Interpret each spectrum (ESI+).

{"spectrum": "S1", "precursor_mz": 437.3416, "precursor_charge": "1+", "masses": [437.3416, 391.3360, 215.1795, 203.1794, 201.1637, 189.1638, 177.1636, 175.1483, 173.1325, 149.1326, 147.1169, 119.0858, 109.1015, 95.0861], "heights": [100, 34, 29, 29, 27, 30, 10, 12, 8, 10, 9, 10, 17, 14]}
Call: Ion formula C30H45O2+; adduct and structure open. RT 5.3 min.
Assigned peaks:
- 95.0861 = C7H11+
- 109.1015 = C8H13+
- 119.0858 = C9H11+
- 147.1169 = C11H15+
- 149.1326 = C11H17+
- 173.1325 = C13H17+
- 175.1483 = C13H19+
- 177.1636 = C13H21+
- 189.1638 = C14H21+
- 201.1637 = C15H21+
- 203.1794 = C15H23+
- 215.1795 = C16H23+
- 391.3360 = C29H43+
- 437.3416 = precursor

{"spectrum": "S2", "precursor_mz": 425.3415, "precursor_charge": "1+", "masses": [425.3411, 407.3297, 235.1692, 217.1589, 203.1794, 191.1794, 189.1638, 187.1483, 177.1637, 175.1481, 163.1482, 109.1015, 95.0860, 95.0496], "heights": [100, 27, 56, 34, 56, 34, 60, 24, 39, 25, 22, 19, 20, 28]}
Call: Ion formula C29H45O2+; adduct and structure open. Likely class: Prenol lipids. RT 5.4 min.
Assigned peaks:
- 95.0496 = C6H7O+
- 95.0860 = C7H11+
- 109.1015 = C8H13+
- 163.1482 = C12H19+
- 175.1481 = C13H19+
- 177.1637 = C13H21+
- 187.1483 = C14H19+
- 189.1638 = C14H21+
- 191.1794 = C14H23+
- 203.1794 = C15H23+
- 217.1589 = C15H21O+
- 235.1692 = C15H23O2+
- 425.3411 = precursor

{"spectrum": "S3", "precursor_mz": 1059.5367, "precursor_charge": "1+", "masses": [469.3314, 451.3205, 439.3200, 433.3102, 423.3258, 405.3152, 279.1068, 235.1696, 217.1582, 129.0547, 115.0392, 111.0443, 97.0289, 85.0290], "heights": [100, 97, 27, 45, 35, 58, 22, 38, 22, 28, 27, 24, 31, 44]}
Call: Ion formula C52H83O22+; adduct and structure open. Likely class: Prenol lipids. RT 5.5 min.
Assigned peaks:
- 85.0290 = C4H5O2+
- 97.0289 = C5H5O2+
- 111.0443 = C6H7O2+
- 115.0392 = C5H7O3+
- 129.0547 = C6H9O3+
- 217.1582 = C15H21O+
- 235.1696 = C15H23O2+
- 279.1068 = C11H19O8+
- 405.3152 = C29H41O+
- 423.3258 = C29H43O2+
- 433.3102 = C30H41O2+
- 439.3200 = C29H43O3+
- 451.3205 = C30H43O3+
- 469.3314 = C30H45O4+

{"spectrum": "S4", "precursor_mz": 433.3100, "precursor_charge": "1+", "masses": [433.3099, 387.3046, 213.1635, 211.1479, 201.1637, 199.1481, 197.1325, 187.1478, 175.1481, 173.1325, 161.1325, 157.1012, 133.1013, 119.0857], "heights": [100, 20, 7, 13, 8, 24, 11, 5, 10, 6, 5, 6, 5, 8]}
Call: Ion formula C30H41O2+; adduct and structure open. RT 5.6 min.
Assigned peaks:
- 119.0857 = C9H11+
- 133.1013 = C10H13+
- 157.1012 = C12H13+
- 161.1325 = C12H17+
- 173.1325 = C13H17+
- 175.1481 = C13H19+
- 187.1478 = C14H19+
- 197.1325 = C15H17+
- 199.1481 = C15H19+
- 201.1637 = C15H21+
- 211.1479 = C16H19+
- 213.1635 = C16H21+
- 387.3046 = C29H39+
- 433.3099 = precursor

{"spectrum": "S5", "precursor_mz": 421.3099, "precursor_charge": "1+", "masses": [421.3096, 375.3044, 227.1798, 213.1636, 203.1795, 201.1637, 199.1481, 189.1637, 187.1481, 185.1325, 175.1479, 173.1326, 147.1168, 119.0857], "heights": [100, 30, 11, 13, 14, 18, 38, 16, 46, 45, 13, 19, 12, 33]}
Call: Ion formula C29H41O2+; adduct and structure open. RT 5.7 min.
Assigned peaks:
- 119.0857 = C9H11+
- 147.1168 = C11H15+
- 173.1326 = C13H17+
- 175.1479 = C13H19+
- 185.1325 = C14H17+
- 187.1481 = C14H19+
- 189.1637 = C14H21+
- 199.1481 = C15H19+
- 201.1637 = C15H21+
- 203.1795 = C15H23+
- 213.1636 = C16H21+
- 227.1798 = C17H23+
- 375.3044 = C28H39+
- 421.3096 = precursor

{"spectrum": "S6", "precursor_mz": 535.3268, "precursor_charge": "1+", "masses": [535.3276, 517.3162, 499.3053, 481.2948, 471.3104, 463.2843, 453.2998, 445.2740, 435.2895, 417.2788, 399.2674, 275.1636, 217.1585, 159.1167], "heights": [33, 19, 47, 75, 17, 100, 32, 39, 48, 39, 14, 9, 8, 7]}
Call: Ion formula C30H47O8+; adduct and structure open. RT 5.8 min.
Assigned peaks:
- 159.1167 = C12H15+
- 217.1585 = C15H21O+
- 275.1636 = C17H23O3+
- 399.2674 = C29H35O+
- 417.2788 = C29H37O2+
- 435.2895 = C29H39O3+
- 445.2740 = C30H37O3+
- 453.2998 = C29H41O4+
- 463.2843 = C30H39O4+
- 471.3104 = C29H43O5+
- 481.2948 = C30H41O5+
- 499.3053 = C30H43O6+
- 517.3162 = C30H45O7+
- 535.3276 = precursor

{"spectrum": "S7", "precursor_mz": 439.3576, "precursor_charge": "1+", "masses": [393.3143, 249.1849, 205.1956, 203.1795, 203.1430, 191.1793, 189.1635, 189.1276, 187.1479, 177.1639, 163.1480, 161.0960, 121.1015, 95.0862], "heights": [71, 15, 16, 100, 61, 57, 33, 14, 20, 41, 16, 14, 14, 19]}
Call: Ion formula C30H47O2+; adduct and structure open. RT 5.9 min.
Assigned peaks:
- 95.0862 = C7H11+
- 121.1015 = C9H13+
- 161.0960 = C11H13O+
- 163.1480 = C12H19+
- 177.1639 = C13H21+
- 187.1479 = C14H19+
- 189.1276 = C13H17O+
- 189.1635 = C14H21+
- 191.1793 = C14H23+
- 203.1430 = C14H19O+
- 203.1795 = C15H23+
- 205.1956 = C15H25+
- 249.1849 = C16H25O2+
- 393.3143 = C28H41O+

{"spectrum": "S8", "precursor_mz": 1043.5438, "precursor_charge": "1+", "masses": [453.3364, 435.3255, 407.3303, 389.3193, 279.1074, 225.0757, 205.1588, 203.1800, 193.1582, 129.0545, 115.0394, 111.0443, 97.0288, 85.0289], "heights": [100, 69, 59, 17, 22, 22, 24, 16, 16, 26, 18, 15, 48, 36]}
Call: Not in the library, but it fragments like Salzmannianoside b (CC1OC(OC2C(OC3CCC4(C)C(CCC5(C)C4CC=C4C6CC(C)(C)CCC6(C(=O)O)CCC45C)C3(C)CO)OCC(OC3OC(CO)C(O)C(O)C3O)C2O)C(O)C(OC2OCC(O)C(O)C2O)C1O) offset by -2.0157 = -H2. So [M+H]+ of C52H82O21. The scaffold is a hypothesis. RT 5.9 min.
Assigned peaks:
- 85.0289 = C4H5O2+
- 97.0288 = C5H5O2+
- 111.0443 = C6H7O2+
- 115.0394 = C5H7O3+
- 129.0545 = C6H9O3+
- 203.1800 = C15H23+
- 205.1588 = C14H21O+
- 225.0757 = C11H13O5+
- 279.1074 = C11H19O8+
- 407.3303 = C29H43O+
- 435.3255 = C30H43O2+
- 453.3364 = C30H45O3+

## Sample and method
Source: Synsepalum dulcificum
Acquired on: Orbitrap Fusion
Sample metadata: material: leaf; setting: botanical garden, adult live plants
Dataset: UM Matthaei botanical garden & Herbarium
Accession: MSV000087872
